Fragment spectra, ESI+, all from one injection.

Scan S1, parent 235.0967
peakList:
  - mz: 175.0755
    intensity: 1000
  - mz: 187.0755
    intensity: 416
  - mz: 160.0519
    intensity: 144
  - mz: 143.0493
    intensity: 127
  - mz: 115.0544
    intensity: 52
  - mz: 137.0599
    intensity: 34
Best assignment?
Composition C13H15O4+; not identified further. Estimated probability 1.00. tR 1.9 min.
Peaks: 187.0755 C12H11O2+ (loss of CH4O2); 175.0755 C11H11O2+ (loss of C2H4O2); 160.0519 C10H8O2+•; 143.0493 C10H7O+ (loss of C3H8O3); 115.0544 C9H7+ (loss of C4H8O4)
Ranked candidates for C13H16O5 [M+H-H2O]+: COc1cc(C2OCC3C(O)OCC23)ccc1O (in silico) 11%; none of these 89%

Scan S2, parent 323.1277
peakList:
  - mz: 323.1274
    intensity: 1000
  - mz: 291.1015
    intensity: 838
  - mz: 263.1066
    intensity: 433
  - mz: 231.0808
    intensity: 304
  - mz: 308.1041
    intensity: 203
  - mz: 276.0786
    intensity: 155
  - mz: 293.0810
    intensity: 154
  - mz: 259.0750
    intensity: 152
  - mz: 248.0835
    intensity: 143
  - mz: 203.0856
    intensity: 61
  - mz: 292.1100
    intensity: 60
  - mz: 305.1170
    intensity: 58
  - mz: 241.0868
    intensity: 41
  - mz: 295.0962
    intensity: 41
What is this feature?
Composition C20H19O4+; not identified further. Estimated probability 1.00. tR 1.9 min.
Peaks: 323.1274 precursor; 308.1041 C19H16O4+•; 305.1170 C20H17O3+ (loss of H2O); 295.0962 C18H15O4+ (loss of C2H4); 293.0810 C18H13O4+ (loss of C2H6); 291.1015 C19H15O3+ (loss of CH4O); 276.0786 C18H12O3+•; 263.1066 C18H15O2+ (loss of C2H4O2); 259.0750 C18H11O2+ (loss of C2H8O2); 248.0835 C17H12O2+•; 241.0868 C15H13O3+ (loss of C5H6O); 231.0808 C17H11O+ (loss of C3H8O3); 203.0856 C16H11+ (loss of C4H8O4)

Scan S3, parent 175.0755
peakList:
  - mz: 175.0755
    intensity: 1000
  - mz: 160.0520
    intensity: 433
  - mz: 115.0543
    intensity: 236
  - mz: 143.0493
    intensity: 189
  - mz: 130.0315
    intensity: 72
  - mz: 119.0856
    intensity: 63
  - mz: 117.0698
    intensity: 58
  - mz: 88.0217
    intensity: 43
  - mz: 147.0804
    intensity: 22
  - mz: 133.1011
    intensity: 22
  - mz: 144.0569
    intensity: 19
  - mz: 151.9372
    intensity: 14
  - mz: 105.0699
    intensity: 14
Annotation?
Composition C11H11O2+; not identified further. Estimated probability 1.00. tR 1.9 min.
Peaks: 175.0755 precursor; 160.0520 C10H8O2+•; 147.0804 C10H11O+ (loss of CO); 143.0493 C10H7O+ (loss of CH4O); 119.0856 C9H11+ (loss of C2O2); 117.0698 C9H9+ (loss of C2H2O2); 115.0543 C9H7+ (loss of C2H4O2)

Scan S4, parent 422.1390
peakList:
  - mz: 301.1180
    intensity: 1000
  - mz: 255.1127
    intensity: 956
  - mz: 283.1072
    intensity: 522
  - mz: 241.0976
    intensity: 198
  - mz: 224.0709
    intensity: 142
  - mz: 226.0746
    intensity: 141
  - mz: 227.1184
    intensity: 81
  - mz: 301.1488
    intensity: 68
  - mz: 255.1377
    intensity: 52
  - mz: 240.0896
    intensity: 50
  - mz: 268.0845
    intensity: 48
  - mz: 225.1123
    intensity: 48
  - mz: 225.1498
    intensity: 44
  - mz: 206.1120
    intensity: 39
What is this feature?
Composition C19H24N3O6S+; not identified further. Estimated probability 0.96. tR 2.0 min.
Peaks: 301.1180 C16H17N2O4+ (loss of C3H7NO2S); 283.1072 C16H15N2O3+ (loss of C3H9NO3S); 255.1377 C17H19O2+ (loss of C2H5N3O4S); 255.1127 C15H15N2O2+ (loss of C4H9NO4S); 241.0976 C14H13N2O2+ (loss of C5H11NO4S); 227.1184 C14H15N2O+ (loss of C5H9NO5S); 226.0746 C7H16NO5S+ (loss of C12H8N2O); 225.1123 C12H17O4+ (loss of C7H7N3O2S)

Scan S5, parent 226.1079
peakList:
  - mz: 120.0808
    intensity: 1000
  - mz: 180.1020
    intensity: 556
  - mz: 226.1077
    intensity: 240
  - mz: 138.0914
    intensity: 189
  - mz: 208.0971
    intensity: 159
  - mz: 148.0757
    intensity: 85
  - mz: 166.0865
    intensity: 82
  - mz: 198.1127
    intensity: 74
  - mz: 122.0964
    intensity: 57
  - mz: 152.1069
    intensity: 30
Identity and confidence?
Level 3: related to the [M+H]+ ion of N-lactoyl-phenylalanine, CC(O)C(=O)NC(Cc1ccccc1)C(=O)O, with -C (-12.0000 Da). Formula C11H15NO4, [M+H]+. Treat the relationship as a lead only. tR 2.1 min.
Peaks: 226.1077 precursor; 208.0971 C11H14NO3+ (loss of H2O); 180.1020 C10H14NO2+ (loss of CH2O2); 166.0865 C9H12NO2+ (loss of C2H4O2); 120.0808 C8H10N+ (loss of C3H6O4)

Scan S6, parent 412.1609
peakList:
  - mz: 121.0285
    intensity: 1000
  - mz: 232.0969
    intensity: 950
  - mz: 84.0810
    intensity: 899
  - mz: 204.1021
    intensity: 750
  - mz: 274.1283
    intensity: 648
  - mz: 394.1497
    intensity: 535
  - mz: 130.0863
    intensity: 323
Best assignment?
The ion is best explained as C19H26NO9+. tR 2.1 min.
Peaks: 394.1497 C19H24NO8+ (loss of H2O); 274.1283 C12H20NO6+ (loss of C7H6O3); 232.0969 C13H14NO3+ (loss of C6H12O6); 204.1021 C12H14NO2+; 130.0863 C6H12NO2+; 121.0285 C7H5O2+; 84.0810 C5H10N+

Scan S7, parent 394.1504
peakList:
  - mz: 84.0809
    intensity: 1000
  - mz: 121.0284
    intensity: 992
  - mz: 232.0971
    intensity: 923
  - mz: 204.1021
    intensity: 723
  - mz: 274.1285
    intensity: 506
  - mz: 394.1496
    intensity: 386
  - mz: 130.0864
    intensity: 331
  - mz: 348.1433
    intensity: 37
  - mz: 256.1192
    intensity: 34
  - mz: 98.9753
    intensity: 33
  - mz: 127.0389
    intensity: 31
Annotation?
The ion is best explained as C19H24NO8+. Co-elutes with S6, which gives this ion as a fragment: possibly formed in the source. tR 2.1 min.
Peaks: 394.1496 precursor; 274.1285 C12H20NO6+ (loss of C7H4O2); 232.0971 C13H14NO3+ (loss of C6H10O5); 204.1021 C12H14NO2+ (loss of C7H10O6); 121.0284 C7H5O2+

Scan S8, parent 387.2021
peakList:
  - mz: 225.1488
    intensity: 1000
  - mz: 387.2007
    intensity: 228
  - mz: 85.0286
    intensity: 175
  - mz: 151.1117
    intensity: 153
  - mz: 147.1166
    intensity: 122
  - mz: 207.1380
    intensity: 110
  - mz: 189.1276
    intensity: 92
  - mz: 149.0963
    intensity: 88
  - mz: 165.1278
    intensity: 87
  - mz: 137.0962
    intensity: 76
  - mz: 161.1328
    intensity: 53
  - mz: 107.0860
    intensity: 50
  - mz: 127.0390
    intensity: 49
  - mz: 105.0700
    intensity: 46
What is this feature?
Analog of Megastigm-5-en-4-one 9-glucoside (CC1=C(CCC(C)OC2OC(CO)C(O)C(O)C2O)C(C)(C)CCC1=O); mass difference +13.9793, +O -H2. Ion C19H31O8+, neutral C19H30O8. The formula is firmer than the structure. tR 2.1 min.
Peaks: 387.2007 precursor; 225.1488 C13H21O3+ (loss of C6H10O5); 207.1380 C13H19O2+ (loss of C6H12O6); 189.1276 C13H17O+ (loss of C6H14O7); 165.1278 C11H17O+; 149.0963 C10H13O+; 147.1166 C11H15+; 137.0962 C9H13O+; 127.0390 C6H7O3+; 107.0860 C8H11+; 105.0700 C8H9+; 85.0286 C4H5O2+

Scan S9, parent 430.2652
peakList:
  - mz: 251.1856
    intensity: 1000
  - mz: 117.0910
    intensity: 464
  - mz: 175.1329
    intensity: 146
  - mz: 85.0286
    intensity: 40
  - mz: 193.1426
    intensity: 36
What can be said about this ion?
Ion C18H40NO10+, likely [M+NH4]+ of C18H36O10; structure open. Estimated probability 0.99. tR 2.2 min.
Peaks: 251.1856 C12H27O5+ (loss of C6H13NO5); 175.1329 C9H19O3+; 117.0910 C6H13O2+; 85.0286 C4H5O2+

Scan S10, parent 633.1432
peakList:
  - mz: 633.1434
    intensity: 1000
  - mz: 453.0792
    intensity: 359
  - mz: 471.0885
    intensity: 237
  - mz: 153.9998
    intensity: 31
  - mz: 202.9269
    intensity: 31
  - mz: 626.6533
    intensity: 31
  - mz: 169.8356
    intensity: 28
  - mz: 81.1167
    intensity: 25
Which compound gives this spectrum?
Composition C27H30NaO16+; not identified further. Estimated probability 0.99. tR 2.2 min.
Peaks: 633.1434 precursor; 453.0792 C21H18NaO10+ (loss of C6H12O6)
Ranked candidates for C27H30O16 [M+Na]+: O=c1c(O)c(-c2ccc(O)cc2)oc2c(C3OC(CO)C(O)C(O)C3O)c(OC3OC(CO)C(O)C(O)C3O)cc(O)c12 14%; O=c1c(-c2ccc(OC3OC(CO)C(O)C(O)C3O)c(O)c2)coc2c(OC3OC(CO)C(O)C(O)C3O)c(O)ccc12 7%; none of these 79%

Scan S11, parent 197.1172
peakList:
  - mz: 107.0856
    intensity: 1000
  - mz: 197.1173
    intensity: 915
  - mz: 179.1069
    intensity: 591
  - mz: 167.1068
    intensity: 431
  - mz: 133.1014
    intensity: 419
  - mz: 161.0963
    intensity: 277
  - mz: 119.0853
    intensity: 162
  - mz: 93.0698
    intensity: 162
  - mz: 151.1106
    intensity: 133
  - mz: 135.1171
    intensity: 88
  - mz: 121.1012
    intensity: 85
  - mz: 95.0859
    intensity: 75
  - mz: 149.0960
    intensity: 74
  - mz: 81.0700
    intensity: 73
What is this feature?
Composition C11H17O3+; not identified further. Estimated probability 1.00. tR 2.2 min.
Peaks: 197.1173 precursor; 179.1069 C11H15O2+ (loss of H2O); 167.1068 C10H15O2+ (loss of CH2O); 161.0963 C11H13O+ (loss of 2 H2O); 149.0960 C10H13O+ (loss of CH4O2); 135.1171 C10H15+ (loss of CH2O3); 133.1014 C10H13+ (loss of CH2O2 + H2O); 121.1012 C9H13+ (loss of C2H4O3); 119.0853 C9H11+ (loss of C2H6O3); 107.0856 C8H11+ (loss of C3H6O3); 95.0859 C7H11+ (loss of C4H6O3); 93.0698 C7H9+ (loss of C4H8O3); 81.0700 C6H9+ (loss of C5H8O3)

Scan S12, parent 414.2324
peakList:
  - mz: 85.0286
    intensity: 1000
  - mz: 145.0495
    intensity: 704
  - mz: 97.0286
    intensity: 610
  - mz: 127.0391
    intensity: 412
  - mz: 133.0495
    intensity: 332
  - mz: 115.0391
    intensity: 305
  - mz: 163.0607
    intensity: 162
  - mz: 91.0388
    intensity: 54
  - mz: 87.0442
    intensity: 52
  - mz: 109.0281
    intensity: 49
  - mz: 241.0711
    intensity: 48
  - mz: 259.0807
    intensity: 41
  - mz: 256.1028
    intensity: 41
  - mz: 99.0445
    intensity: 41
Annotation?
Ion C17H36NO10+, likely [M+NH4]+ of C17H32O10; structure open. Estimated probability 1.00. tR 2.4 min.
Peaks: 256.1028 C8H18NO8+ (loss of C9H18O2); 163.0607 C6H11O5+; 145.0495 C6H9O4+; 133.0495 C5H9O4+; 127.0391 C6H7O3+; 115.0391 C5H7O3+; 109.0281 C6H5O2+; 99.0445 C5H7O2+; 97.0286 C5H5O2+; 91.0388 C3H7O3+; 87.0442 C4H7O2+; 85.0286 C4H5O2+
Ranked candidates for C17H32O10 [M+NH4]+: hexyl 6-O-pentopyranosylhexopyranoside, CCCCCCOC1OC(COC2OCC(O)C(O)C2O)C(O)C(O)C1O 42%; 1-Hexanol arabinosylglucoside, CCCCCCOC1OC(COC2OC(CO)C(O)C2O)C(O)C(O)C1O 9%; none of these 49%

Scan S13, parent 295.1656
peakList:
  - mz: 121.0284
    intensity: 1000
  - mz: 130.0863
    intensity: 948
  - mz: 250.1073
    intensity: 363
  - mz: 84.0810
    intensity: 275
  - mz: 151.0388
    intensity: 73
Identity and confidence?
Formula only (level 4): C15H22N2O4, [M+H]+. tR 2.6 min.
Peaks: 250.1073 C13H16NO4+ (loss of C2H7N); 151.0388 C8H7O3+ (loss of C7H16N2O); 130.0863 C6H12NO2+ (loss of C9H11NO2); 121.0284 C7H5O2+ (loss of C8H18N2O2); 84.0810 C5H10N+

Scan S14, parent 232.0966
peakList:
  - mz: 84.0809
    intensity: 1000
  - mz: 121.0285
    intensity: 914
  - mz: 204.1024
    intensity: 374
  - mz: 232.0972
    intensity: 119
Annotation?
Composition C13H14NO3+; not identified further. Estimated probability 0.99. tR 2.6 min.
Peaks: 232.0972 precursor; 204.1024 C12H14NO2+ (loss of CO); 121.0285 C7H5O2+ (loss of C6H9NO); 84.0809 C5H10N+ (loss of C8H4O3)
Ranked candidates for C13H15NO4 [M+H-H2O]+: 1-[(2-hydroxybenzoyl)amino]cyclopentane-1-carboxylic acid, O=C(NC1(C(=O)O)CCCC1)c1ccccc1O 26%; none of these 74%

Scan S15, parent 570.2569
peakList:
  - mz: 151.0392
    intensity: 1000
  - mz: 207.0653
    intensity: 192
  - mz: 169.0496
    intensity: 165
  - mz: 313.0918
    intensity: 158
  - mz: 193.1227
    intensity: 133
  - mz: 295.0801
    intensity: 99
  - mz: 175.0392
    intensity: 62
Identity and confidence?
Ion C27H40NO12+, likely [M+NH4]+ of C27H36O12; structure open. Estimated probability 0.95. tR 2.6 min.
Peaks: 313.0918 C14H17O8+; 207.0653 C11H11O4+; 193.1227 C12H17O2+; 175.0392 C10H7O3+; 169.0496 C8H9O4+; 151.0392 C8H7O3+
Ranked candidates for C27H36O12 [M+NH4]+: COc1cc(C(=O)OCC2OC(OC(C)C=CC3(O)C4(C)COC3(C)CC(=O)C4)C(O)C(O)C2O)ccc1O (in silico) 20%; none of these 80%

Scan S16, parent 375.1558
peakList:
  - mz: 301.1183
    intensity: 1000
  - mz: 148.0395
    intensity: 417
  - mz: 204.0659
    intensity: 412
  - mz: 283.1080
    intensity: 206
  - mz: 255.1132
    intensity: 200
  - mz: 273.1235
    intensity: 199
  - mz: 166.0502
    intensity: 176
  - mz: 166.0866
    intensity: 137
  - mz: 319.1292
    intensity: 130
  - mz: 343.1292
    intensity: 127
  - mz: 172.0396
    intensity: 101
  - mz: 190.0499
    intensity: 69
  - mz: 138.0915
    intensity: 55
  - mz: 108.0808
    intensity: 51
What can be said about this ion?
Ion C19H23N2O6+, likely [M+H]+ of C19H22N2O6; structure open. Estimated probability 0.86. tR 2.6 min.
Peaks: 343.1292 C18H19N2O5+ (loss of CH4O); 319.1292 C16H19N2O5+ (loss of C3H4O); 301.1183 C16H17N2O4+ (loss of C3H6O2); 283.1080 C16H15N2O3+ (loss of C3H8O3); 273.1235 C15H17N2O3+ (loss of C4H6O3); 255.1132 C15H15N2O2+ (loss of C4H8O4); 204.0659 C11H10NO3+ (loss of C8H13NO3); 190.0499 C10H8NO3+ (loss of C9H15NO3); 172.0396 C10H6NO2+; 166.0866 C9H12NO2+; 166.0502 C8H8NO3+; 148.0395 C8H6NO2+; 138.0915 C8H12NO+; 108.0808 C7H10N+

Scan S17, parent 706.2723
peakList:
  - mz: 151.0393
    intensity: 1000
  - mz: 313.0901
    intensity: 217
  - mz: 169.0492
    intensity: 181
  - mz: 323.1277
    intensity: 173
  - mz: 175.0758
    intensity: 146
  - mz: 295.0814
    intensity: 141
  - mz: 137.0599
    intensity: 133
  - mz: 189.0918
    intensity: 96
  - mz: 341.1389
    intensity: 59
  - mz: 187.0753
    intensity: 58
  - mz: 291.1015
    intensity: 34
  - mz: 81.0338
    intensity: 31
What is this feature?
Ion C34H44NO15+, likely [M+NH4]+ of C34H40O15; structure open. Estimated probability 0.99. tR 2.7 min.
Peaks: 341.1389 C20H21O5+; 323.1277 C20H19O4+; 295.0814 C14H15O7+; 189.0918 C12H13O2+; 187.0753 C12H11O2+; 175.0758 C11H11O2+; 169.0492 C8H9O4+; 151.0393 C8H7O3+; 137.0599 C8H9O2+
Ranked candidates for C34H40O15 [M+NH4]+: COc1cc(C(=O)OCC2OC(Oc3ccc(C4OCC(C(O)c5ccc(O)c(OC)c5)C4CO)cc3OC)C(O)C(O)C2O)ccc1O (in silico) 9%; COc1cc(C(=O)OCC2OC(Oc3ccc(C(O)C4COC(c5ccc(O)c(OC)c5)C4CO)cc3OC)C(O)C(O)C2O)ccc1O (in silico) 7%; none of these 84%

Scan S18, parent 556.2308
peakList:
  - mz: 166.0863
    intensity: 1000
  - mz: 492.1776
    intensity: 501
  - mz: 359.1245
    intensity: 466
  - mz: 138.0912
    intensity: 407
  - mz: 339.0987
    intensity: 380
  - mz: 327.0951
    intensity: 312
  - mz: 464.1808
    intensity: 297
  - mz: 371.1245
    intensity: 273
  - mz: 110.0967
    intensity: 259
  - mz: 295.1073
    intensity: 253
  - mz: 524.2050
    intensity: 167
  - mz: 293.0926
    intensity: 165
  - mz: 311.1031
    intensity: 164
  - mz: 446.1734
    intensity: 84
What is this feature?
Ion C28H34N3O9+, likely [M+H]+ of C28H33N3O9; structure open. Estimated probability 0.95. tR 2.9 min.
Peaks: 524.2050 C27H30N3O8+ (loss of CH4O); 492.1776 C26H26N3O7+ (loss of C2H8O2); 464.1808 C25H26N3O6+ (loss of C3H8O3); 371.1245 C19H19N2O6+ (loss of C9H15NO3); 359.1245 C18H19N2O6+ (loss of C10H15NO3); 339.0987 C18H15N2O5+; 327.0951 C14H17NO8+•; 311.1031 C17H15N2O4+; 295.1073 C17H15N2O3+; 293.0926 C17H13N2O3+; 166.0863 C9H12NO2+; 138.0912 C8H12NO+; 110.0967 C7H12N+

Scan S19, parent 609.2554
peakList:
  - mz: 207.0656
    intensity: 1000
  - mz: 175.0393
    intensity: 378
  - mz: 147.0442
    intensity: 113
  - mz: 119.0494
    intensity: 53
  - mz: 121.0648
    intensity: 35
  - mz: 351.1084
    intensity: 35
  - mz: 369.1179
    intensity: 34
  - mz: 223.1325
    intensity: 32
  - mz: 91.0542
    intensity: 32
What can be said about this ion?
Composition C30H41O13+; not identified further. Estimated probability 0.99. tR 2.9 min.
Peaks: 207.0656 C11H11O4+; 175.0393 C10H7O3+; 147.0442 C9H7O2+; 119.0494 C8H7O+

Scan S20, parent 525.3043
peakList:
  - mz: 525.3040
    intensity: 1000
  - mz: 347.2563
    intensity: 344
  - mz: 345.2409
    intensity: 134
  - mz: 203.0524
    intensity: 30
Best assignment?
Ion C26H46NaO9+, likely [M+Na]+ of C26H46O9; structure open. Estimated probability 0.97. tR 3.0 min.
Peaks: 525.3040 precursor; 347.2563 C20H36NaO3+ (loss of C6H10O6); 345.2409 C20H34NaO3+ (loss of C6H12O6); 203.0524 C6H12NaO6+

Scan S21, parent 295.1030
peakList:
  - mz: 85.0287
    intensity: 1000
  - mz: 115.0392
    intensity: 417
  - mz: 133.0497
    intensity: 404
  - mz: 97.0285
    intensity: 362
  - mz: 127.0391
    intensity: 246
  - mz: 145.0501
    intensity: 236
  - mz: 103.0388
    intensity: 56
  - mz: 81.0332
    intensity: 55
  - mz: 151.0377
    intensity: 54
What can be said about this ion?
Composition C11H19O9+; not identified further. Estimated probability 1.00. tR 3.1 min.
Peaks: 145.0501 C6H9O4+ (loss of C5H10O5); 133.0497 C5H9O4+ (loss of C6H10O5); 127.0391 C6H7O3+ (loss of C5H12O6); 115.0392 C5H7O3+ (loss of C6H12O6); 103.0388 C4H7O3+ (loss of C7H12O6); 97.0285 C5H5O2+ (loss of C6H14O7); 85.0287 C4H5O2+; 81.0332 C5H5O+
Ranked candidates for C11H20O10 [M+H-H2O]+: Vicianose, OC1COC(OCC2OC(O)C(O)C(O)C2O)C(O)C1O 15%; O=CC(O)C(O)C(O)COC1OC(CO)C(O)C(O)C1O 3%; none of these 82%

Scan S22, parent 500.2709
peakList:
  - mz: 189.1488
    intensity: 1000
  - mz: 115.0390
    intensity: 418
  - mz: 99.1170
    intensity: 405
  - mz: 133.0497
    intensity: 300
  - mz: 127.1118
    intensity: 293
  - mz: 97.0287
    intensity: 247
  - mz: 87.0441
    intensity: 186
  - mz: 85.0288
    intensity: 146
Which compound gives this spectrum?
Ion C21H42NO12+, likely [M+NH4]+ of C21H38O12; structure open. Estimated probability 0.93. tR 3.1 min.
Peaks: 189.1488 C10H21O3+; 133.0497 C5H9O4+; 127.1118 C8H15O+; 115.0390 C5H7O3+; 99.1170 C7H15+; 97.0287 C5H5O2+; 87.0441 C4H7O2+; 85.0288 C4H5O2+

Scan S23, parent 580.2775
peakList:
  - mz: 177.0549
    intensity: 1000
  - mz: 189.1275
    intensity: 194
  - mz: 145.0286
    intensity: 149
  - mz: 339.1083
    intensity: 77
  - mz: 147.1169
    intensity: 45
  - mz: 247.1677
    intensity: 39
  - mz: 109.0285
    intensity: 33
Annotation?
Ion C29H42NO11+, likely [M+NH4]+ of C29H38O11; structure open. Likely class: Prenol lipids. Estimated probability 0.98. tR 3.2 min.
Peaks: 339.1083 C16H19O8+; 189.1275 C13H17O+; 177.0549 C10H9O3+; 147.1169 C11H15+; 145.0286 C9H5O2+

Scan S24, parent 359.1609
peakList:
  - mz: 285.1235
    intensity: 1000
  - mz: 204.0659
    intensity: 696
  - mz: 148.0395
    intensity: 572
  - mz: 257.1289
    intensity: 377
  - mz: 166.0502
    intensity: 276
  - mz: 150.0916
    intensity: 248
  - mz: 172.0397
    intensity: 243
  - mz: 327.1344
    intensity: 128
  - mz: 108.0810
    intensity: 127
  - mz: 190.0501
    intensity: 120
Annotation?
Ion C19H23N2O5+, likely [M+H]+ of C19H22N2O5; structure open. Estimated probability 0.93. tR 3.6 min.
Peaks: 327.1344 C18H19N2O4+ (loss of CH4O); 285.1235 C16H17N2O3+ (loss of C3H6O2); 257.1289 C15H17N2O2+ (loss of C4H6O3); 204.0659 C11H10NO3+ (loss of C8H13NO2); 190.0501 C10H8NO3+ (loss of C9H15NO2); 172.0397 C10H6NO2+ (loss of C9H17NO3); 166.0502 C8H8NO3+ (loss of C11H15NO2); 150.0916 C9H12NO+; 148.0395 C8H6NO2+; 108.0810 C7H10N+

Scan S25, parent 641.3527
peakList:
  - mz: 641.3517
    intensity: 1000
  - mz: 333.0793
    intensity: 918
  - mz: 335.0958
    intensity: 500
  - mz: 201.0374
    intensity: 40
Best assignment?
Ion C31H54NaO12+, likely [M+Na]+ of C31H54O12; structure open. Estimated probability 0.97. tR 3.6 min.
Peaks: 641.3517 precursor; 335.0958 C11H20NaO10+; 333.0793 C11H18NaO10+; 201.0374 C6H10NaO6+

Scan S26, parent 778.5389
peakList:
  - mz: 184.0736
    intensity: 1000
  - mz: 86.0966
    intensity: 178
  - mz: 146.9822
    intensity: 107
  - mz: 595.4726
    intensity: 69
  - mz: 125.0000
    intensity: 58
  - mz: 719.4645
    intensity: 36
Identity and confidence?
Composition C42H78NNaO8P+; not identified further. Estimated probability 0.97. tR 5.1 min.
Peaks: 595.4726 C39H63O4+ (loss of C3H15NNaO4P); 146.9822 C2H5NaO4P+; 86.0966 C5H12N+

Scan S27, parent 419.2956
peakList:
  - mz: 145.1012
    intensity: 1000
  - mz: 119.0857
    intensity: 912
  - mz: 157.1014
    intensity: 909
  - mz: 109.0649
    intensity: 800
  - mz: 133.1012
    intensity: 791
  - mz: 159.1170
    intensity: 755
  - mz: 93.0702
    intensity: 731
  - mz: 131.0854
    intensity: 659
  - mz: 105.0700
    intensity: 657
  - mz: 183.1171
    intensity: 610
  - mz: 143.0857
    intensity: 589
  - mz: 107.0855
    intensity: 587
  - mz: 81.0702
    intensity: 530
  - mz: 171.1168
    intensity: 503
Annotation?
Ion formula probably C29H39O2+. Estimated probability 0.64. tR 5.2 min.
Peaks: 183.1171 C14H15+; 171.1168 C13H15+; 159.1170 C12H15+; 157.1014 C12H13+; 145.1012 C11H13+; 143.0857 C11H11+; 133.1012 C10H13+; 131.0854 C10H11+; 119.0857 C9H11+; 109.0649 C7H9O+; 107.0855 C8H11+; 105.0700 C8H9+; 93.0702 C7H9+; 81.0702 C6H9+

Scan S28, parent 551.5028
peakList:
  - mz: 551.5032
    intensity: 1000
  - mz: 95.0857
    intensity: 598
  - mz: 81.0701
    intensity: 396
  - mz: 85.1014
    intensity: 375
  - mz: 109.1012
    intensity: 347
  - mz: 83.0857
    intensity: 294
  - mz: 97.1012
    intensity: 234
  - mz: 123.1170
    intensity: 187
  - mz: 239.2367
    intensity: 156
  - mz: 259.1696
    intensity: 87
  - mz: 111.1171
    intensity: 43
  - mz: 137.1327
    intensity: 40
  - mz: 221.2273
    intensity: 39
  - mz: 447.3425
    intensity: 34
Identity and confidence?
Composition C35H67O4+; not identified further. Estimated probability 1.00. tR 5.3 min.
Peaks: 551.5032 precursor; 239.2367 C16H31O+; 221.2273 C16H29+; 137.1327 C10H17+; 123.1170 C9H15+; 111.1171 C8H15+; 109.1012 C8H13+; 97.1012 C7H13+; 95.0857 C7H11+; 85.1014 C6H13+; 83.0857 C6H11+; 81.0701 C6H9+

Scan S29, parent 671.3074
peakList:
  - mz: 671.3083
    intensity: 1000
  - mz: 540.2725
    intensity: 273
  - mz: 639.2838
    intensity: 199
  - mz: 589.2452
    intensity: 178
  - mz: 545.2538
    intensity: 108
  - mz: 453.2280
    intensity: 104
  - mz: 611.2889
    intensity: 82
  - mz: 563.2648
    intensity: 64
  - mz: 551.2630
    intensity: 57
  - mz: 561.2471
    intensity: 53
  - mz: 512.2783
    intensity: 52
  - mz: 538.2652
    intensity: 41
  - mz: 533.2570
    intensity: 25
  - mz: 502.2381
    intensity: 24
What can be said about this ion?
Ion C37H43N4O8+, likely [M+H]+ of C37H42N4O8; structure open. Likely class: Tetrapyrroles and derivatives. Estimated probability 0.96. tR 5.5 min.
Peaks: 671.3083 precursor; 639.2838 C36H39N4O7+ (loss of CH4O); 589.2452 C35H33N4O5+ (loss of C2H10O3); 502.2381 C34H32NO3+ (loss of C3H11N3O5)
Ranked candidates for C37H42N4O8 [M+H]+: CCC1c2cc3[nH]c(c(C(=O)C(=O)OC)c4nc(cc5[nH]c(cc(n2)C1C)c(C(C)=O)c5C)C(C)C4CCC(=O)OC)c(C(=O)OC)c3C 10%; none of these 90%

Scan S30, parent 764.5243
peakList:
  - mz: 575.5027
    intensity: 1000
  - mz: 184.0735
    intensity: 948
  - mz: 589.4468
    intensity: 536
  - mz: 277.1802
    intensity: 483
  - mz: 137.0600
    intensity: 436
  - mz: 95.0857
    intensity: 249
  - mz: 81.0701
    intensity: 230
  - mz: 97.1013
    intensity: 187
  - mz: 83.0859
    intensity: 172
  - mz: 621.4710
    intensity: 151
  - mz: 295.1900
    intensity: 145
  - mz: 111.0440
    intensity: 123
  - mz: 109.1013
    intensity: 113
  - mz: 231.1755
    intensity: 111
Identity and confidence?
Level 4: C43H75NO8P+. tR 5.5 min.
Peaks: 575.5027 C37H67O4+ (loss of C6H8NO4P); 295.1900 C17H27O4+; 277.1802 C17H25O3+; 231.1755 C16H23O+; 184.0735 C5H15NO4P+; 137.0600 C8H9O2+; 111.0440 C6H7O2+; 109.1013 C8H13+; 97.1013 C7H13+; 95.0857 C7H11+; 83.0859 C6H11+; 81.0701 C6H9+

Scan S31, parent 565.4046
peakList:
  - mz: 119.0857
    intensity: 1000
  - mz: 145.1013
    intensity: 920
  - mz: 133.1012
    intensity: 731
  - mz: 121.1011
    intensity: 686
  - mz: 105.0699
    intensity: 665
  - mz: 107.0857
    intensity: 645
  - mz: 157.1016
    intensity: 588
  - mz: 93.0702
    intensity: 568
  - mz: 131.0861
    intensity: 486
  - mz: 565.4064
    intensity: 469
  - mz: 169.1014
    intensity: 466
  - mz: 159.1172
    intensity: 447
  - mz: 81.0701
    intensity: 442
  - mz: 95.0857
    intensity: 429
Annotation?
Composition C40H53O2+; not identified further. Likely class: Prenol lipids. Estimated probability 0.99. tR 5.6 min.
Peaks: 565.4064 precursor; 169.1014 C13H13+; 159.1172 C12H15+; 157.1016 C12H13+; 145.1013 C11H13+; 133.1012 C10H13+; 131.0861 C10H11+; 121.1011 C9H13+; 119.0857 C9H11+; 107.0857 C8H11+; 105.0699 C8H9+; 95.0857 C7H11+; 93.0702 C7H9+; 81.0701 C6H9+
Ranked candidates for C40H52O2 [M+H]+: Alloxanthin, CC(C#CC1=C(C)CC(O)CC1(C)C)=CC=CC(C)=CC=CC=C(C)C=CC=C(C)C#CC1=C(C)CC(O)CC1(C)C 7%; CC(C#CC1=C(C)C=CCC1(C)C)=CC=CC(C)=CC=CC=C(C)C=CC=C(C)C=CC12OC(CC1(C)C)CC2(C)O (in silico) 3%; none of these 90%

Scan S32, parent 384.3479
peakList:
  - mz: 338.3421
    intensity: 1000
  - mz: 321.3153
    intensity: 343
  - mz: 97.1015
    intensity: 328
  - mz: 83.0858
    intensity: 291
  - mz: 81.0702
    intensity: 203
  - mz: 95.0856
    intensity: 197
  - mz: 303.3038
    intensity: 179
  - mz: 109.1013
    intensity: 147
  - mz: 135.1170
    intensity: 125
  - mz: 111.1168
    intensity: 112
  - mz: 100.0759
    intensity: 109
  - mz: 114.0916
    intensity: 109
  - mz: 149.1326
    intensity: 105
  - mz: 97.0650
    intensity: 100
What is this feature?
Ion C23H46NO3+, likely [M+H]+ of C23H45NO3; structure open. Estimated probability 0.97. tR 5.8 min.
Peaks: 338.3421 C22H44NO+ (loss of CH2O2); 321.3153 C22H41O+ (loss of CH5NO2); 149.1326 C11H17+; 135.1170 C10H15+; 114.0916 C6H12NO+; 111.1168 C8H15+; 109.1013 C8H13+; 100.0759 C5H10NO+; 97.1015 C7H13+; 97.0650 C6H9O+; 95.0856 C7H11+; 83.0858 C6H11+; 81.0702 C6H9+
Ranked candidates for C23H45NO3 [M+H]+: 23-amino-23-oxotricosanoic acid, NC(=O)CCCCCCCCCCCCCCCCCCCCCC(=O)O 14%; none of these 86%

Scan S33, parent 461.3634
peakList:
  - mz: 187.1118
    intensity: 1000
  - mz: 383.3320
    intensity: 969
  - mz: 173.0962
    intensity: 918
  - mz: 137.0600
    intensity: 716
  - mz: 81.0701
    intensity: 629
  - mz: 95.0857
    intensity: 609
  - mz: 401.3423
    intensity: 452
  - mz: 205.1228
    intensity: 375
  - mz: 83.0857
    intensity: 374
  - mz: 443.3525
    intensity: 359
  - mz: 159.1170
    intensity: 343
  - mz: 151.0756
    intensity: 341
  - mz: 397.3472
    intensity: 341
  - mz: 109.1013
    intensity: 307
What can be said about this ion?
Composition C29H49O4+; not identified further. Estimated probability 0.97. tR 6.0 min.
Peaks: 443.3525 C29H47O3+ (loss of H2O); 401.3423 C27H45O2+ (loss of C2H4O2); 397.3472 C28H45O+ (loss of CH2O2 + H2O); 383.3320 C27H43O+ (loss of C2H6O3); 205.1228 C13H17O2+; 187.1118 C13H15O+; 173.0962 C12H13O+; 159.1170 C12H15+; 151.0756 C9H11O2+; 137.0600 C8H9O2+; 109.1013 C8H13+; 95.0857 C7H11+; 83.0857 C6H11+; 81.0701 C6H9+

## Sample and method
Source: Cucumis melo (melon)
Mass spectrometer: Q Exactive
Study design: Melon leaves were inoculated with Pseudomonas chlororaphis, Bacbacillus subtilis, a triple mutant, or combinations, to see how bacterization changes the leaf metabolome. Untreated leaves serve as controls, sampled 5 days after treatment.
Material: leaves
Treatment: Pseudomonas chlororaphis 1606 alone
Time: 5 days
Data set: bacterized leaves
